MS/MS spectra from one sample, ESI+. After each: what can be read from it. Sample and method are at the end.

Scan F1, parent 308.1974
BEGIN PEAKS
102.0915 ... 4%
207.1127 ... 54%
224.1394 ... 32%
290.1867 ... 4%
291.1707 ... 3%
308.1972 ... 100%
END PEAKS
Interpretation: Ion formula C16H26N3O3+; adduct and structure open. Retention 10.9 min.
Assigned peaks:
m/z 308.1972 C16H26N3O3+ precursor
m/z 291.1707 C16H23N2O3+ (loss of NH3)
m/z 290.1867 C16H24N3O2+ (loss of H2O)
m/z 224.1394 C11H18N3O2+ (loss of C5H8O)
m/z 207.1127 C11H15N2O2+
m/z 102.0915 C5H12NO+

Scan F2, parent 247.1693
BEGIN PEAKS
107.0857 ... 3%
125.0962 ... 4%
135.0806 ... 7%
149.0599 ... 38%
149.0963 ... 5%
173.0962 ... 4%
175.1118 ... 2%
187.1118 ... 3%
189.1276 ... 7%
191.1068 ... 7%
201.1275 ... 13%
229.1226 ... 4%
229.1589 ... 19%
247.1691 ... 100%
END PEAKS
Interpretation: Ion formula C16H23O2+; adduct and structure open. Retention 7.9 min.
Assigned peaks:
m/z 247.1691 C16H23O2+ precursor
m/z 229.1589 C16H21O+ (loss of H2O)
m/z 201.1275 C14H17O+ (loss of C2H6O)
m/z 191.1068 C12H15O2+ (loss of C4H8)
m/z 189.1276 C13H17O+ (loss of C3H6O)
m/z 187.1118 C13H15O+ (loss of C3H8O)
m/z 175.1118 C12H15O+ (loss of C4H8O)
m/z 173.0962 C12H13O+ (loss of C4H10O)
m/z 149.0963 C10H13O+ (loss of C6H10O)
m/z 149.0599 C9H9O2+ (loss of C7H14)
m/z 135.0806 C9H11O+
m/z 125.0962 C8H13O+
m/z 107.0857 C8H11+

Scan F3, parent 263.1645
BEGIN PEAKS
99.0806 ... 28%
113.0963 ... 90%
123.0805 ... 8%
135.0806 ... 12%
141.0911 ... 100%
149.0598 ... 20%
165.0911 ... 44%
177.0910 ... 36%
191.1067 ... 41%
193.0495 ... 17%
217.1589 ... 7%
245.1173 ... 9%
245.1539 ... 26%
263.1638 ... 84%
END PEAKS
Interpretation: C16H23O3+; most likely C16H22O3 as [M+H]+. No structure assigned. Retention 9.1 min.
Assigned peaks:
m/z 263.1638 C16H23O3+ precursor
m/z 245.1539 C16H21O2+ (loss of H2O)
m/z 217.1589 C15H21O+ (loss of CH2O2)
m/z 191.1067 C12H15O2+ (loss of C4H8O)
m/z 177.0910 C11H13O2+ (loss of C5H10O)
m/z 165.0911 C10H13O2+ (loss of C6H10O)
m/z 149.0598 C9H9O2+
m/z 141.0911 C8H13O2+
m/z 135.0806 C9H11O+
m/z 123.0805 C8H11O+
m/z 113.0963 C7H13O+
m/z 99.0806 C6H11O+

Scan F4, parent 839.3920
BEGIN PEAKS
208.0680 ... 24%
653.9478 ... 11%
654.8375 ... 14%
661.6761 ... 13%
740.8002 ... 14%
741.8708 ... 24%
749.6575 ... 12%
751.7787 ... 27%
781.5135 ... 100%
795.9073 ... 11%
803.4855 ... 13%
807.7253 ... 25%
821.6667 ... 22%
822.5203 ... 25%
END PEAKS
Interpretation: Not annotated. Retention 7.8 min.

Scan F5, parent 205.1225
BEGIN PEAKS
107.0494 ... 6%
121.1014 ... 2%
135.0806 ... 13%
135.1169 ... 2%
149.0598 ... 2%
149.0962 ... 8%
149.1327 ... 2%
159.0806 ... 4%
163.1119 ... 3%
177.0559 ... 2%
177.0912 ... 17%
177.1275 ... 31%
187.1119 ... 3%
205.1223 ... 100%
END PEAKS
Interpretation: Ion formula C13H17O2+; adduct and structure open. Retention 9.5 min.
Assigned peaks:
m/z 205.1223 C13H17O2+ precursor
m/z 187.1119 C13H15O+ (loss of H2O)
m/z 177.1275 C12H17O+ (loss of CO)
m/z 177.0912 C11H13O2+ (loss of C2H4)
m/z 163.1119 C11H15O+ (loss of C2H2O)
m/z 159.0806 C11H11O+ (loss of C2H6O)
m/z 149.1327 C11H17+ (loss of C2O2)
m/z 149.0962 C10H13O+ (loss of C3H4O)
m/z 149.0598 C9H9O2+ (loss of C4H8)
m/z 135.1169 C10H15+ (loss of C3H2O2)
m/z 135.0806 C9H11O+ (loss of C4H6O)
m/z 121.1014 C9H13+ (loss of C4H4O2)
m/z 107.0494 C7H7O+ (loss of C6H10O)

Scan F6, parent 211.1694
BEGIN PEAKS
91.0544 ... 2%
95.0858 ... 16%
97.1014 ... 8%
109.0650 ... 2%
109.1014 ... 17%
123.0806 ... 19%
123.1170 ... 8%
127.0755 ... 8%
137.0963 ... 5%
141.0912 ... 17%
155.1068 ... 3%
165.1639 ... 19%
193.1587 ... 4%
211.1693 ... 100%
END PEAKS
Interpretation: C13H23O2+; most likely C13H22O2 as [M+H]+. No structure assigned. Retention 11.1 min.
Assigned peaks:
m/z 211.1693 C13H23O2+ precursor
m/z 193.1587 C13H21O+ (loss of H2O)
m/z 165.1639 C12H21+ (loss of CH2O2)
m/z 155.1068 C9H15O2+ (loss of C4H8)
m/z 141.0912 C8H13O2+ (loss of C5H10)
m/z 137.0963 C9H13O+ (loss of C4H10O)
m/z 127.0755 C7H11O2+ (loss of C6H12)
m/z 123.1170 C9H15+ (loss of C4H8O2)
m/z 123.0806 C8H11O+ (loss of C5H12O)
m/z 109.1014 C8H13+
m/z 109.0650 C7H9O+
m/z 97.1014 C7H13+
m/z 95.0858 C7H11+
m/z 91.0544 C7H7+
Candidates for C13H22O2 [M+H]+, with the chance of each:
2-heptyl-3,4-dimethyl-2H-furan-5-one, CCCCCCCC1OC(=O)C(C)=C1C, p=0.17
5-methyl-3-(5-methylheptyl)furan-2(5H)-one, CCC(C)CCCCC1=CC(C)OC1=O, p=0.04
3-nonylideneoxolan-2-one, CCCCCCCCC=C1CCOC1=O, p=0.03
something else, p=0.76

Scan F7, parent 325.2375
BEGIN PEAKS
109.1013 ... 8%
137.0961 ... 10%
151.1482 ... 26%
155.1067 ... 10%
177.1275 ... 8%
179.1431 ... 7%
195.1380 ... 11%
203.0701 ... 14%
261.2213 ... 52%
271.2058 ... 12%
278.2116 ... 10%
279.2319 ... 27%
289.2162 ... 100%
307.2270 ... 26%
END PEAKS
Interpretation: Ion formula C19H33O4+; adduct and structure open. Retention 9.1 min.
Assigned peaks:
m/z 307.2270 C19H31O3+ (loss of H2O)
m/z 289.2162 C19H29O2+ (loss of 2 H2O)
m/z 279.2319 C18H31O2+ (loss of CH2O2)
m/z 271.2058 C19H27O+ (loss of 3 H2O)
m/z 261.2213 C18H29O+ (loss of CH2O2 + H2O)
m/z 195.1380 C12H19O2+
m/z 179.1431 C12H19O+
m/z 177.1275 C12H17O+
m/z 155.1067 C9H15O2+
m/z 151.1482 C11H19+
m/z 137.0961 C9H13O+
m/z 109.1013 C8H13+

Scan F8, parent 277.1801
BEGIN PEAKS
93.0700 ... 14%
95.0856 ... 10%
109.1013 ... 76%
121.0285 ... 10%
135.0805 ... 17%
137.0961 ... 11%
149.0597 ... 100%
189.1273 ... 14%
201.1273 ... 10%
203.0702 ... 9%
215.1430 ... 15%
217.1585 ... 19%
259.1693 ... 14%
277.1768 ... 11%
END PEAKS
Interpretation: C17H25O3+; most likely C17H24O3 as [M+H]+. No structure assigned. Retention 9.1 min.
Assigned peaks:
m/z 277.1768 C17H25O3+ precursor
m/z 259.1693 C17H23O2+ (loss of H2O)
m/z 217.1585 C15H21O+ (loss of C2H4O2)
m/z 215.1430 C15H19O+ (loss of C2H6O2)
m/z 201.1273 C14H17O+ (loss of C3H8O2)
m/z 189.1273 C13H17O+ (loss of C4H8O2)
m/z 149.0597 C9H9O2+
m/z 137.0961 C9H13O+
m/z 135.0805 C9H11O+
m/z 121.0285 C7H5O2+
m/z 109.1013 C8H13+
m/z 95.0856 C7H11+
m/z 93.0700 C7H9+

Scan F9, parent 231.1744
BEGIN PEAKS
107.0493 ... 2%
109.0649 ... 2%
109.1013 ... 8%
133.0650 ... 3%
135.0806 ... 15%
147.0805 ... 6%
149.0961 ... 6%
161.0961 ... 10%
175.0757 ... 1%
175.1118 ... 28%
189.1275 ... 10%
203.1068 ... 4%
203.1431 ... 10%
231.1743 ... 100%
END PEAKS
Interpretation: Ion formula C16H23O+; adduct and structure open. Retention 9.9 min.
Assigned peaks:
m/z 231.1743 C16H23O+ precursor
m/z 203.1431 C14H19O+ (loss of C2H4)
m/z 189.1275 C13H17O+ (loss of C3H6)
m/z 175.1118 C12H15O+ (loss of C4H8)
m/z 161.0961 C11H13O+ (loss of C5H10)
m/z 149.0961 C10H13O+ (loss of C6H10)
m/z 147.0805 C10H11O+ (loss of C6H12)
m/z 135.0806 C9H11O+ (loss of C7H12)
m/z 133.0650 C9H9O+ (loss of C7H14)
m/z 109.1013 C8H13+
m/z 109.0649 C7H9O+
m/z 107.0493 C7H7O+

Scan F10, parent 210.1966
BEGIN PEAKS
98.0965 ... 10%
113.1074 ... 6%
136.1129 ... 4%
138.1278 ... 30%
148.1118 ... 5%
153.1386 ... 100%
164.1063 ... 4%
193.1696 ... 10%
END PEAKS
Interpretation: C12H24N3+; most likely C12H23N3 as [M+H]+. No structure assigned. Retention 7.7 min.
Assigned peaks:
m/z 193.1696 C12H21N2+ (loss of NH3)
m/z 153.1386 C9H17N2+ (loss of C3H7N)
m/z 138.1278 C9H16N+ (loss of C3H8N2)
m/z 136.1129 C9H14N+ (loss of C3H10N2)
m/z 113.1074 C6H13N2+ (loss of C6H11N)
m/z 98.0965 C6H12N+

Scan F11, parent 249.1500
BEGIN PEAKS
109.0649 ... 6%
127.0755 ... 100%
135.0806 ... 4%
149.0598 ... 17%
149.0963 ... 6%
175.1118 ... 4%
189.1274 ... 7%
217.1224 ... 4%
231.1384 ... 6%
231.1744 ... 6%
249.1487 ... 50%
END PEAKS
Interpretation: C15H21O3+; most likely C15H20O3 as [M+H]+. No structure assigned. Retention 8.7 min.
Assigned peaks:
m/z 249.1487 C15H21O3+ precursor
m/z 231.1384 C15H19O2+ (loss of H2O)
m/z 217.1224 C14H17O2+ (loss of CH4O)
m/z 189.1274 C13H17O+ (loss of C2H4O2)
m/z 175.1118 C12H15O+ (loss of C3H6O2)
m/z 149.0963 C10H13O+
m/z 149.0598 C9H9O2+
m/z 135.0806 C9H11O+
m/z 127.0755 C7H11O2+
m/z 109.0649 C7H9O+

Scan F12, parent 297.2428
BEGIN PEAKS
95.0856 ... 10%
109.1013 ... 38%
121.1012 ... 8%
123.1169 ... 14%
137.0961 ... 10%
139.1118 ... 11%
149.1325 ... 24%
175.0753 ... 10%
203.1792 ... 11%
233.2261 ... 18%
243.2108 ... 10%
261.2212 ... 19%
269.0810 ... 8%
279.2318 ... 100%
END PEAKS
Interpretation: C18H33O3+; most likely C18H32O3 as [M+H]+. No structure assigned. Retention 11.2 min.
Assigned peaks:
m/z 279.2318 C18H31O2+ (loss of H2O)
m/z 261.2212 C18H29O+ (loss of 2 H2O)
m/z 243.2108 C18H27+ (loss of 3 H2O)
m/z 233.2261 C17H29+ (loss of CH2O2 + H2O)
m/z 203.1792 C15H23+ (loss of C3H10O3)
m/z 149.1325 C11H17+
m/z 139.1118 C9H15O+
m/z 137.0961 C9H13O+
m/z 123.1169 C9H15+
m/z 121.1012 C9H13+
m/z 109.1013 C8H13+
m/z 95.0856 C7H11+

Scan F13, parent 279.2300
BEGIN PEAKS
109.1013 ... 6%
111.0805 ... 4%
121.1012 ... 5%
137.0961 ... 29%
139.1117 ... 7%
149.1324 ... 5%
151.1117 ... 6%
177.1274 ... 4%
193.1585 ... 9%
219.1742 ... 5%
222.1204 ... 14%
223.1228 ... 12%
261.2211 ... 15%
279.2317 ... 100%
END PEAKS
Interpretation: Ion formula C18H31O2+; adduct and structure open. Retention 11.3 min.
Assigned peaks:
m/z 279.2317 C18H31O2+ precursor
m/z 261.2211 C18H29O+ (loss of H2O)
m/z 219.1742 C15H23O+ (loss of C3H8O)
m/z 193.1585 C13H21O+ (loss of C5H10O)
m/z 177.1274 C12H17O+
m/z 151.1117 C10H15O+
m/z 149.1324 C11H17+
m/z 139.1117 C9H15O+
m/z 137.0961 C9H13O+
m/z 121.1012 C9H13+
m/z 111.0805 C7H11O+
m/z 109.1013 C8H13+

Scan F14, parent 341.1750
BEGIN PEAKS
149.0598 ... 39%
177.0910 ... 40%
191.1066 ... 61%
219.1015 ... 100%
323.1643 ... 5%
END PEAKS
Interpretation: Ion formula C21H25O4+; adduct and structure open. Class: Organooxygen compounds. Retention 11.4 min.
Assigned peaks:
m/z 323.1643 C21H23O3+ (loss of H2O)
m/z 219.1015 C13H15O3+
m/z 191.1066 C12H15O2+
m/z 177.0910 C11H13O2+
m/z 149.0598 C9H9O2+

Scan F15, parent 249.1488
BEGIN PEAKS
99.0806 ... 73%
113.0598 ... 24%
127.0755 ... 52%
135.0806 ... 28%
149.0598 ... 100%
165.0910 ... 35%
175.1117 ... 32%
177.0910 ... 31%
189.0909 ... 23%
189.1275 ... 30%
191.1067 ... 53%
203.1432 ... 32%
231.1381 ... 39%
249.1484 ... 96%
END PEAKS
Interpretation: Ion formula C15H21O3+; adduct and structure open. Retention 7.5 min.
Assigned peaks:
m/z 249.1484 C15H21O3+ precursor
m/z 231.1381 C15H19O2+ (loss of H2O)
m/z 203.1432 C14H19O+ (loss of CH2O2)
m/z 191.1067 C12H15O2+ (loss of C3H6O)
m/z 189.1275 C13H17O+ (loss of C2H4O2)
m/z 189.0909 C12H13O2+ (loss of C3H8O)
m/z 177.0910 C11H13O2+ (loss of C4H8O)
m/z 175.1117 C12H15O+ (loss of C3H6O2)
m/z 165.0910 C10H13O2+ (loss of C5H8O)
m/z 149.0598 C9H9O2+
m/z 135.0806 C9H11O+
m/z 127.0755 C7H11O2+
m/z 113.0598 C6H9O2+
m/z 99.0806 C6H11O+

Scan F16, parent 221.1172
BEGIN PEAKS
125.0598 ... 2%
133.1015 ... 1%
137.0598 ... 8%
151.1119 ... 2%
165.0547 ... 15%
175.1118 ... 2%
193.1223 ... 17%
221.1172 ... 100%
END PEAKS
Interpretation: Ion formula C13H17O3+; adduct and structure open. Retention 10.9 min.
Assigned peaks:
m/z 221.1172 C13H17O3+ precursor
m/z 193.1223 C12H17O2+ (loss of CO)
m/z 175.1118 C12H15O+ (loss of CH2O2)
m/z 165.0547 C9H9O3+ (loss of C4H8)
m/z 151.1119 C10H15O+ (loss of C3H2O2)
m/z 137.0598 C8H9O2+ (loss of C5H8O)
m/z 133.1015 C10H13+ (loss of C3H4O3)
m/z 125.0598 C7H9O2+ (loss of C6H8O)

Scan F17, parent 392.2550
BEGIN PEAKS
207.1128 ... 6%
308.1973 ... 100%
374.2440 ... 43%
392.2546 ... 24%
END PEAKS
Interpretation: C21H34N3O4+; most likely C21H33N3O4 as [M+H]+. No structure assigned. Class: Benzene and substituted derivatives. Retention 10.5 min.
Assigned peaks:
m/z 392.2546 C21H34N3O4+ precursor
m/z 374.2440 C21H32N3O3+ (loss of H2O)
m/z 308.1973 C16H26N3O3+ (loss of C5H8O)
m/z 207.1128 C11H15N2O2+
Candidates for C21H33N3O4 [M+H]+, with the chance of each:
CC(C)(C)C(=O)Nc1cc(NC(=O)C(C)(C)C)c(O)c(NC(=O)C(C)(C)C)c1 (in silico), p=0.04
CC(C)CC(=O)Nc1cc(NC(=O)CC(C)C)c(O)c(NC(=O)CC(C)C)c1 (in silico), p=0.04
CCCCC(=O)Nc1cc(NC(=O)CCCC)c(O)c(NC(=O)CCCC)c1 (in silico), p=0.03
something else, p=0.89

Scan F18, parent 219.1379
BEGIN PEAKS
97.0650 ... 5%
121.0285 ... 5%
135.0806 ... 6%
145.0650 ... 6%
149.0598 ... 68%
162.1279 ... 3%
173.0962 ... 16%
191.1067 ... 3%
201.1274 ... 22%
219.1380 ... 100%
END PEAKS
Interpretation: Ion formula C14H19O2+; adduct and structure open. Retention 11.9 min.
Assigned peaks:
m/z 219.1380 C14H19O2+ precursor
m/z 201.1274 C14H17O+ (loss of H2O)
m/z 191.1067 C12H15O2+ (loss of C2H4)
m/z 173.0962 C12H13O+ (loss of C2H6O)
m/z 149.0598 C9H9O2+ (loss of C5H10)
m/z 145.0650 C10H9O+ (loss of C4H10O)
m/z 135.0806 C9H11O+ (loss of C5H8O)
m/z 121.0285 C7H5O2+ (loss of C7H14)
m/z 97.0650 C6H9O+

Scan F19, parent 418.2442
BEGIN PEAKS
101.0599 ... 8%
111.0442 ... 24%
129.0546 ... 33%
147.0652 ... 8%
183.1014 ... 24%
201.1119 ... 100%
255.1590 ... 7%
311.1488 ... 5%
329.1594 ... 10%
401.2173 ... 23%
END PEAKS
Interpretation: Ion formula C20H36NO8+; adduct and structure open. Retention 7.5 min.
Assigned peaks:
m/z 401.2173 C20H33O8+ (loss of NH3)
m/z 329.1594 C16H25O7+ (loss of C4H11NO)
m/z 255.1590 C14H23O4+
m/z 201.1119 C10H17O4+
m/z 183.1014 C10H15O3+
m/z 147.0652 C6H11O4+
m/z 129.0546 C6H9O3+
m/z 111.0442 C6H7O2+
m/z 101.0599 C5H9O2+

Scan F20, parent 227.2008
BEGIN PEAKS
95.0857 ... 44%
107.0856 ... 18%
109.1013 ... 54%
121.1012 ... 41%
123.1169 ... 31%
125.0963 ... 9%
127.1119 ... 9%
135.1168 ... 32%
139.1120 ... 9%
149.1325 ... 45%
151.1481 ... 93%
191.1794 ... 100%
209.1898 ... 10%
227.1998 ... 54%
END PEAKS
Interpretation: Ion formula C14H27O2+; adduct and structure open. Retention 9.1 min.
Assigned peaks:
m/z 227.1998 C14H27O2+ precursor
m/z 209.1898 C14H25O+ (loss of H2O)
m/z 191.1794 C14H23+ (loss of 2 H2O)
m/z 151.1481 C11H19+ (loss of C3H8O2)
m/z 149.1325 C11H17+ (loss of C3H10O2)
m/z 139.1120 C9H15O+ (loss of C5H12O)
m/z 127.1119 C8H15O+
m/z 125.0963 C8H13O+
m/z 123.1169 C9H15+
m/z 121.1012 C9H13+
m/z 109.1013 C8H13+
m/z 107.0856 C8H11+
m/z 95.0857 C7H11+

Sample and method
Species: Homo sapiens
MS platform: LTQ Orbitrap Velos
Study design: Lipidomics of primary human airway epithelial cells infected with icMERS-CoV or mock-infected, sampled over a 0-48 h time course. The study asks how the host lipid profile changes during coronavirus infection.
Time: 24 h
Material: primary human airway epithelial cells
Treatment: mock infection
Method: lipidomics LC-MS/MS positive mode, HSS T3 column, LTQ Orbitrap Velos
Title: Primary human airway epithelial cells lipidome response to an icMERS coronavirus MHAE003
